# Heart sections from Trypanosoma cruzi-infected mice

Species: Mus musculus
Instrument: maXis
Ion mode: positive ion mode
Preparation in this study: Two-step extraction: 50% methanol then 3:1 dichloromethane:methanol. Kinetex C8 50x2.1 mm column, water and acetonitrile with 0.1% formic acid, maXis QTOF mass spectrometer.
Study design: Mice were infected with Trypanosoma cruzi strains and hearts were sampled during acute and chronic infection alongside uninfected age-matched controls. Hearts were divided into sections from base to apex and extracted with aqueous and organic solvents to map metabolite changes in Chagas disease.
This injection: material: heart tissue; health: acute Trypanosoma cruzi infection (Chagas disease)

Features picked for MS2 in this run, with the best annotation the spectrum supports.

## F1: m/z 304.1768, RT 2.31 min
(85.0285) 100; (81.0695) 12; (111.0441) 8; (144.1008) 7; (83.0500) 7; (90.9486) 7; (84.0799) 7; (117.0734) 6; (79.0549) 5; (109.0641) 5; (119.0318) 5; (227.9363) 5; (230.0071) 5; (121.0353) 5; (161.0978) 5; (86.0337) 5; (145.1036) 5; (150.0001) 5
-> Fragments: 144.1008 C7H14NO2+, 111.0441 C6H7O2+, 85.0285 C4H5O2+, 81.0695 C6H9+. acylcarnitine; CAR 7:1;O2; C14H25NO6; [M+H]+. The places of the oxygens and of any double bond are not determined.

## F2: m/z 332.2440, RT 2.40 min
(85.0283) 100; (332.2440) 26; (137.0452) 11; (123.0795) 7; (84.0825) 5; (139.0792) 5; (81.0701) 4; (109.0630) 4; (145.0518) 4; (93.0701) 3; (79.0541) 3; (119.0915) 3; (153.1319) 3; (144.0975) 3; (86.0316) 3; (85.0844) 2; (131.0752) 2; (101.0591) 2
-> Ion formula C17H34NO5+; adduct and structure open. (p = 0.95)

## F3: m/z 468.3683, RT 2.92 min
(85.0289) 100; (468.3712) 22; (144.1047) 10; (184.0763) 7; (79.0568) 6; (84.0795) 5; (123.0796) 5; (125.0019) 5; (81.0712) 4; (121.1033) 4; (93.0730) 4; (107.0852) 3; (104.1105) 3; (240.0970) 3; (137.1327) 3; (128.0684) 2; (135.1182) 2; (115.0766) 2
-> Fragments: 123.0796 C8H11O+, 85.0289 C4H5O2+, 84.0795 C5H10N+. Ion formula C27H50NO5+; adduct and structure open. (p = 0.93)

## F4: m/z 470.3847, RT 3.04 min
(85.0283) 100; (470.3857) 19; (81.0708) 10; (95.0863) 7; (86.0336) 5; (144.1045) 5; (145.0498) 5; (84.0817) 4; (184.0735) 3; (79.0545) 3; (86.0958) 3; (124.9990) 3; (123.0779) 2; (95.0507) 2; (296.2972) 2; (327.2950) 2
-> Ion formula C27H52NO5+; adduct and structure open. (p = 0.96)

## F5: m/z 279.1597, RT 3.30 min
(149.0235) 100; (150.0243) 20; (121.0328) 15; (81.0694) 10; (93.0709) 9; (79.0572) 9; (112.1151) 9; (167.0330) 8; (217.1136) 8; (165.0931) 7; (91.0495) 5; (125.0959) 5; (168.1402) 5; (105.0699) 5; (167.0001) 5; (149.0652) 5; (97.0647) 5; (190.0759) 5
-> C16H23O4+; most likely C16H22O4 as [M+H]+. No structure assigned. Likely class: Benzene and substituted derivatives. (p = 0.95).
Possible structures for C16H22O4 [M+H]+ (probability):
0.07 Octyl hydrogen phthalate, CCCCCCCCOC(=O)c1ccccc1C(=O)O
0.06 Diisobutyl phthalate, CC(C)COC(=O)c1ccccc1C(=O)OCC(C)C
0.03 Dibutyl phthalate, CCCCOC(=O)c1ccccc1C(=O)OCCCC
0.84 something else

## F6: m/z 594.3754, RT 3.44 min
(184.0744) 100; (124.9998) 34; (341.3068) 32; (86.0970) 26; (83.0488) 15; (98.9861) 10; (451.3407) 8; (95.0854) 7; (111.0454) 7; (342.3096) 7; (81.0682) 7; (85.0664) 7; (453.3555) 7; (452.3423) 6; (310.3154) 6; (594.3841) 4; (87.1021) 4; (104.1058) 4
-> Assigned ions: 341.3068 C21H41O3+, 86.0970 C5H12N+. Ion formula C29H57NO9P+; adduct and structure open. (p = 0.94)

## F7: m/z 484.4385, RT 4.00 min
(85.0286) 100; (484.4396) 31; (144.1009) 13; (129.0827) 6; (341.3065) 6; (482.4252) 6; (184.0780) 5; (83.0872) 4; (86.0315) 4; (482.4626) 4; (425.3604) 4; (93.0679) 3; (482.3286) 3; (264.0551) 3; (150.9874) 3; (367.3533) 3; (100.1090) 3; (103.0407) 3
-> Fragments: 144.1009 C7H14NO2+, 85.0286 C4H5O2+. CAR 22:0, C29H57NO4, [M+H]+; acylcarnitine by its class-specific fragments. Branching and the place of the chain on the backbone are not determined.

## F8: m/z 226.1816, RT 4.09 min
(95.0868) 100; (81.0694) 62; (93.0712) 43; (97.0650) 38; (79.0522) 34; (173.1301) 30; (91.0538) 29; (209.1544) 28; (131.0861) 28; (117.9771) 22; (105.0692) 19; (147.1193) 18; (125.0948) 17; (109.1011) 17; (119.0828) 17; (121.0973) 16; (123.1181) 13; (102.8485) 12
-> Ion formula C13H24NO2+; adduct and structure open. (p = 0.99)

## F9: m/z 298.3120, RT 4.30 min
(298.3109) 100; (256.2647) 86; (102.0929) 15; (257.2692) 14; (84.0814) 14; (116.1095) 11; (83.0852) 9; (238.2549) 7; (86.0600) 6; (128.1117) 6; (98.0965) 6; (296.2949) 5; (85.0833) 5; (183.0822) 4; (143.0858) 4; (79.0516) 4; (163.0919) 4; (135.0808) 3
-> C19H40NO+; most likely C19H39NO as [M+H]+. No structure assigned. (p = 0.91).
Possible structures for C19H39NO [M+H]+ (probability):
0.38 Hexadecanoic acid propylamide, CCCCCCCCCCCCCCCC(=O)NCCC
0.06 Palmitoylisopropylamide, CCCCCCCCCCCCCCCC(=O)NC(C)C
0.56 something else

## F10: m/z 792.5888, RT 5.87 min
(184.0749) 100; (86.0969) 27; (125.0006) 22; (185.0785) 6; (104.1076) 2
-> Lipid: PC O-38:6 (C46H82NO7P, [M+H]+).

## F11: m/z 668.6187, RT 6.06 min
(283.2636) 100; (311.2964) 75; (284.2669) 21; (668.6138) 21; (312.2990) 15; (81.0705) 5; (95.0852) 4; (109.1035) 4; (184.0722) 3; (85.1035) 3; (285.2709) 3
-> Best ion formula, uncertain: C41H82NO5+.

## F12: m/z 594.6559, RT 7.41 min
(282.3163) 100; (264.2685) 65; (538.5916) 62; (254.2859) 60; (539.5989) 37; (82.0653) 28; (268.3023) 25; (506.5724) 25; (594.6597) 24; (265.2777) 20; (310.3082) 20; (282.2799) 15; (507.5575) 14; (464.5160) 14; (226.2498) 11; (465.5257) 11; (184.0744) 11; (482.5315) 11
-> Ion formula C40H84NO+; adduct and structure open. (p = 0.95)

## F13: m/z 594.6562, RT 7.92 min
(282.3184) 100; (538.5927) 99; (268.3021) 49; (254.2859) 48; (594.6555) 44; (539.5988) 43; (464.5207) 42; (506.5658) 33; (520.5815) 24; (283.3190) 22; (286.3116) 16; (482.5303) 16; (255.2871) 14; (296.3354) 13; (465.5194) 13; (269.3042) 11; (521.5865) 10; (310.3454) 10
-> Fragments: 538.5927 C36H76NO+, 282.3184 C19H40N+, 268.3021 C18H38N+. Ion formula C40H84NO+; adduct and structure open. (p = 0.96)

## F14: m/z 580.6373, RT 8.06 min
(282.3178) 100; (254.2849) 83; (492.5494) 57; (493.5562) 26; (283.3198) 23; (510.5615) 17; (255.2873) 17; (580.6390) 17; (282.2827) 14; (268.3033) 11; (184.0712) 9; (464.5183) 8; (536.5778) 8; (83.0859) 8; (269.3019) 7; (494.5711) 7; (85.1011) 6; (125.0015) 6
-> Fragments: 282.3178 C19H40N+, 254.2849 C17H36N+. Ion formula C39H82NO+; adduct and structure open. Likely class: Organonitrogen compounds. (p = 1.00)
